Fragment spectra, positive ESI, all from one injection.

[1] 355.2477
(81.0700 | 999) C6H9+
(95.0855 | 812) C7H11+
(109.1012 | 507) C8H13+
(121.1011 | 422) C9H13+
(107.0855 | 363) C8H11+
(263.2367 | 356) C18H31O+ loss of C2H4O4
(93.0699 | 320) C7H9+
(83.0857 | 320) C6H11+
(245.2261 | 303) C18H29+ loss of C2H6O5
(97.1013 | 296) C7H13+
Annotation: C20H35O5+; most likely C20H34O5 as [M+H]+. No structure assigned. Elutes at 294 s.

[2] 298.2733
(280.2630 | 999) C18H34NO+ loss of H2O
(281.2664 | 246)
(81.0700 | 107) C6H9+
(95.0855 | 105) C7H11+
(250.2529 | 95) C17H32N+ loss of CH4O2
(93.0700 | 62) C7H9+
(109.1012 | 61) C8H13+ loss of C10H23NO2
(79.0544 | 58) C6H7+
(262.2531 | 57) C18H32N+ loss of 2 H2O
(83.0865 | 55) C6H11+
Annotation: The ion is C18H36NO2+. Elutes at 296 s.

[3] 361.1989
(315.1559 | 999) C17H24NaO4+ loss of C2H6O
(361.1985 | 445) precursor
(316.1599 | 239)
(287.1613 | 56) C16H24NaO3+ loss of C3H6O2
(95.0856 | 51) C7H11+
(109.1023 | 50)
(315.1218 | 48)
(81.0708 | 43) C6H9+
(121.1014 | 43) C9H13+
Annotation: C19H30NaO5+; most likely C19H30O5 as [M+Na]+. No structure assigned. Elutes at 309 s.

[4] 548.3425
(263.2366 | 999) C18H31O+
(101.0710 | 911)
(245.2263 | 874) C18H29+
(337.2733 | 804) C21H37O3+
(95.0855 | 760) C7H11+
(81.0700 | 716) C6H9+
(109.1013 | 567) C8H13+
(123.1183 | 327)
(83.0856 | 321) C6H11+
(97.1012 | 318) C7H13+
Annotation: C27H50NO10+; most likely C27H46O10 as [M+NH4]+. No structure assigned. Elutes at 311 s.

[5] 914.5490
(337.2733 | 999) C21H37O3+
(169.0261 | 562) C4H10O5P+
(338.2767 | 266)
(112.9998 | 194) CH6O4P+
(81.0700 | 119) C6H9+
(95.0856 | 111) C7H11+
(263.2368 | 78) C18H31O+
(109.1012 | 58) C8H13+
(121.1011 | 43) C9H13+
Annotation: C44H86NO14P2+; most likely C22H41O7P as [2M+NH4]+. No structure assigned. Class: Glycerophospholipids. This ion alone may not settle the call. Elutes at 315 s.

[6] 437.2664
(339.2895 | 999) C21H39O3+ loss of H3PO4
(155.0104 | 430) C3H8O5P+
(340.2928 | 313)
(98.9841 | 223) H4O4P+
(95.0855 | 200) C7H11+
(83.0857 | 163) C6H11+
(81.0700 | 140) C6H9+
(265.2522 | 140) C18H33O+ loss of C3H9O6P
(97.1012 | 127) C7H13+
(121.1011 | 125) C9H13+
Annotation: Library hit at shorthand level: LPA 18:1 | C21H41O7P | [M+H]+. Double-bond position and branching are not determined. Elutes at 321 s.

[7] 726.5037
(597.4876 | 999)
(598.4911 | 497)
(81.0700 | 492) C6H9+
(599.5020 | 489) C37H68NaO4+ loss of CH6NO4P
(95.0855 | 414) C7H11+
(93.0699 | 277) C7H9+
(109.1012 | 233) C8H13+
(107.0855 | 185) C8H11+
(121.1012 | 175) C9H13+
(79.0544 | 167) C6H7+
Annotation: The ion is C38H74NNaO8P+. This ion alone may not settle the call. Elutes at 330 s.

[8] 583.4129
(119.0855 | 999) C9H11+
(145.1012 | 973) C11H13+
(121.1012 | 957) C9H13+
(133.1027 | 953)
(107.0855 | 823) C8H11+
(89.0598 | 702)
(93.0699 | 701) C7H9+
(105.0699 | 678) C8H9+
(81.0700 | 663) C6H9+
(95.0856 | 659) C7H11+
Annotation: C40H55O3+; most likely C40H54O3 as [M+H]+. No structure assigned. Elutes at 336 s.

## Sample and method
Organism: Zea mays
Mass spectrometer: Q-Exactive
Study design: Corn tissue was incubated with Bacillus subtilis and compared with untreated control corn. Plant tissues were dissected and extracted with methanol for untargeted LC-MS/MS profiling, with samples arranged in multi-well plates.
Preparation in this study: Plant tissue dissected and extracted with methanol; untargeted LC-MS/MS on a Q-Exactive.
Material: corn plant tissue
Treatment: untreated control
Extract: methanol
Title: Corn-Bacillus Interaction V
Accession: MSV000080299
